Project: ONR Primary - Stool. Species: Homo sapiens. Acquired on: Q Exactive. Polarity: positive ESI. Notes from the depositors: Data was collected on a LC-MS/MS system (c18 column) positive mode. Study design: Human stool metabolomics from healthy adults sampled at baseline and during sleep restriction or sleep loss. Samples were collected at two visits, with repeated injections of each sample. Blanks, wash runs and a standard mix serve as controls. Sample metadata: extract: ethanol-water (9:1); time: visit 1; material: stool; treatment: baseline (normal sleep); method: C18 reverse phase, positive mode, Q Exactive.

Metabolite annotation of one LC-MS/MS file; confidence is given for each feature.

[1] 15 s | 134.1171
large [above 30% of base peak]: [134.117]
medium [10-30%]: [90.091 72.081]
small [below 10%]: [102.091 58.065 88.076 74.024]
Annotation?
The ion is C6H16NO2+. Likely class: Organonitrogen compounds. (p = 1.00).
Assigned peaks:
m/z 134.117 C6H16NO2+ (precursor)
m/z 102.091 C5H12NO+ (CH4O lost)
m/z 90.091 C4H12NO+ (C2H4O lost)
m/z 88.076 C4H10NO+ (C2H6O lost)
m/z 72.081 C4H10N+ (C2H6O2 lost)
m/z 58.065 C3H8N+ (C3H8O2 lost)

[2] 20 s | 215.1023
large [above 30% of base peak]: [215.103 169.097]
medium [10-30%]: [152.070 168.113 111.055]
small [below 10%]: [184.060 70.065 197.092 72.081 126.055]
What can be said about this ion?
Likely formula C9H14N2O4 ([M+H]+, ion C9H15N2O4+). (p = 0.92).
Assigned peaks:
m/z 215.103 C9H15N2O4+ (precursor)
m/z 197.092 C9H13N2O3+ (H2O lost)
m/z 184.060 C8H10NO4+ (CH5N lost)
m/z 169.097 C8H13N2O2+ (CH2O2 lost)
m/z 152.070 C8H10NO2+ (CH5NO2 lost)
m/z 126.055 C6H8NO2+ (C3H7NO2 lost)
m/z 111.055 C5H7N2O+
m/z 72.081 C4H10N+
m/z 70.065 C4H8N+

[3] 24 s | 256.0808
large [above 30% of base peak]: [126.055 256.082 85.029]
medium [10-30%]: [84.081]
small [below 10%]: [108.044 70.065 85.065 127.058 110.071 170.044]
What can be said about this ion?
The ion is C11H14NO6+. Likely class: Carboxylic acids and derivatives. (p = 0.99).
Assigned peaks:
m/z 256.082 C11H14NO6+ (precursor)
m/z 170.044 C7H8NO4+ (C4H6O2 lost)
m/z 126.055 C6H8NO2+
m/z 108.044 C6H6NO+
m/z 85.065 C5H9O+
m/z 85.029 C4H5O2+
m/z 84.081 C5H10N+
m/z 70.065 C4H8N+
Chance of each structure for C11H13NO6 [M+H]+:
35% Diroximel, COC(=O)C=CC(=O)OCCN1C(=O)CCC1=O
20% 2-(3-hydroxy-2-methyl-4-oxo-1-pyridinyl)pentanedioic acid, Cc1c(O)c(=O)ccn1C(CCC(=O)O)C(=O)O
45% not listed

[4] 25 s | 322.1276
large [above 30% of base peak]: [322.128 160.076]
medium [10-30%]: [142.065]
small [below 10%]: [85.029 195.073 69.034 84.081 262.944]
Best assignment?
The ion is C16H20NO6+. (p = 1.00).
Assigned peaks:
m/z 322.128 C16H20NO6+ (precursor)
m/z 160.076 C10H10NO+
m/z 142.065 C10H8N+
m/z 85.029 C4H5O2+
m/z 84.081 C5H10N+
m/z 69.034 C4H5O+

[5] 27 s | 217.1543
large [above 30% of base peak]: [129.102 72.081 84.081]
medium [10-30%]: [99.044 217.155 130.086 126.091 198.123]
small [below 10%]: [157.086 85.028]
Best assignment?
Likely formula C10H20N2O3 ([M+H]+, ion C10H21N2O3+). Likely class: Carboxylic acids and derivatives. (p = 0.93).
Assigned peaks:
m/z 217.155 C10H21N2O3+ (precursor)
m/z 157.086 C8H13O3+ (C2H8N2 lost)
m/z 130.086 C6H12NO2+ (C4H9NO lost)
m/z 129.102 C6H13N2O+ (C4H8O2 lost)
m/z 126.091 C7H12NO+ (C3H9NO2 lost)
m/z 99.044 C5H7O2+
m/z 85.028 C4H5O2+
m/z 84.081 C5H10N+
m/z 72.081 C4H10N+
Chance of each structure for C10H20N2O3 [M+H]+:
15% ethyl (2S)-2-acetamido-6-aminohexanoate, CCOC(=O)C(CCCCN)NC(C)=O
4% Lys-C4:0, CCCC(=O)NC(CCCCN)C(=O)O
81% not listed

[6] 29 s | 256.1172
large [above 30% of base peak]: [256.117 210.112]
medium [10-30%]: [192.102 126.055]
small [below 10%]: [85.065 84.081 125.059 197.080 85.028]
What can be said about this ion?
Likely formula C12H17NO5 ([M+H]+, ion C12H18NO5+). Likely class: Carboxylic acids and derivatives. (p = 0.95).
Assigned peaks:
m/z 256.117 C12H18NO5+ (precursor)
m/z 210.112 C11H16NO3+ (CH2O2 lost)
m/z 192.102 C11H14NO2+ (CH2O2 + H2O lost)
m/z 126.055 C6H8NO2+
m/z 85.065 C5H9O+

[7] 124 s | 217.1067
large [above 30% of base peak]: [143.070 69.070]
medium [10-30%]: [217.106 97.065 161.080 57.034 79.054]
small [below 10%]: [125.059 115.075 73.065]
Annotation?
Ion formula probably C10H17O5+. (p = 0.59).
Assigned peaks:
m/z 217.106 C10H17O5+ (precursor)
m/z 161.080 C7H13O4+ (C3H4O lost)
m/z 143.070 C7H11O3+ (C3H6O2 lost)
m/z 125.059 C7H9O2+ (C3H8O3 lost)
m/z 115.075 C6H11O2+
m/z 97.065 C6H9O+
m/z 79.054 C6H7+
m/z 73.065 C4H9O+
m/z 69.070 C5H9+
m/z 57.034 C3H5O+

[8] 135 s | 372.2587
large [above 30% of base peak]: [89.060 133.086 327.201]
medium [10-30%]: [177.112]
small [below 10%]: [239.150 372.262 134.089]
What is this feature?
Likely formula C16H34O8 ([M+NH4]+, ion C16H38NO8+). Likely class: Organooxygen compounds. (p = 0.95).
Assigned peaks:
m/z 372.262 C16H38NO8+ (precursor)
m/z 327.201 C14H31O8+ (C2H7N lost)
m/z 177.112 C8H17O4+
m/z 133.086 C6H13O3+
m/z 89.060 C4H9O2+
Chance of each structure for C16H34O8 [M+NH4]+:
20% CCOCCOCCOCCOCCOCCOCCOCCO
80% not listed

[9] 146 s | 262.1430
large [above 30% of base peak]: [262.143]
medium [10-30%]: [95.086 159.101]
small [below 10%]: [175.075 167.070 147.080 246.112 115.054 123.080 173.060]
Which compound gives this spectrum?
The ion is C15H20NO3+. (p = 0.99).
Assigned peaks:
m/z 262.143 C15H20NO3+ (precursor)
m/z 246.112 C14H16NO3+ (CH4 lost)
m/z 175.075 C11H11O2+ (C4H9NO lost)
m/z 173.060 C11H9O2+ (C4H11NO lost)
m/z 167.070 C9H11O3+ (C6H9N lost)
m/z 159.101 C8H15O3+
m/z 147.080 C10H11O+
m/z 123.080 C8H11O+
m/z 115.054 C9H7+
m/z 95.086 C7H11+

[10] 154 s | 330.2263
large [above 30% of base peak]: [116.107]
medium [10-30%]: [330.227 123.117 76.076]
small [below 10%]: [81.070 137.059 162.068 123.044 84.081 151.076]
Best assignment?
Likely formula C17H31NO5 ([M+H]+, ion C17H32NO5+). Likely class: Fatty Acyls. (p = 0.95).
Assigned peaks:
m/z 330.227 C17H32NO5+ (precursor)
m/z 123.117 C9H15+
m/z 116.107 C6H14NO+
m/z 81.070 C6H9+
m/z 76.076 C3H10NO+
Chance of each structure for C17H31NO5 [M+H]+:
9% COCCN1C(C)(C)CC(OC(=O)CCCC(=O)O)CC1(C)C (in silico)
6% COCCN1C(C)(C)CC(OC(=O)CCC(=O)OC)CC1(C)C (in silico)
85% not listed

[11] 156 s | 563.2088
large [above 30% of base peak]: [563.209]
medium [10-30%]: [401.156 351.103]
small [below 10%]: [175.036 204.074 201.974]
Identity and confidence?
The ion is C26H36NaO12+. (p = 0.94).
Assigned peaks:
m/z 563.209 C26H36NaO12+ (precursor)
m/z 401.156 C20H26NaO7+
m/z 175.036 C8H8NaO3+

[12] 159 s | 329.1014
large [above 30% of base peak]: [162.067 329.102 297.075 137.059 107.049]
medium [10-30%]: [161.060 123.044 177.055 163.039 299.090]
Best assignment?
The ion is C18H17O6+. (p = 1.00).
Assigned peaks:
m/z 329.102 C18H17O6+ (precursor)
m/z 297.075 C17H13O5+ (CH4O lost)
m/z 177.055 C10H9O3+
m/z 163.039 C9H7O3+
m/z 162.067 C10H10O2+•
m/z 161.060 C10H9O2+
m/z 137.059 C8H9O2+
m/z 123.044 C7H7O2+
m/z 107.049 C7H7O+
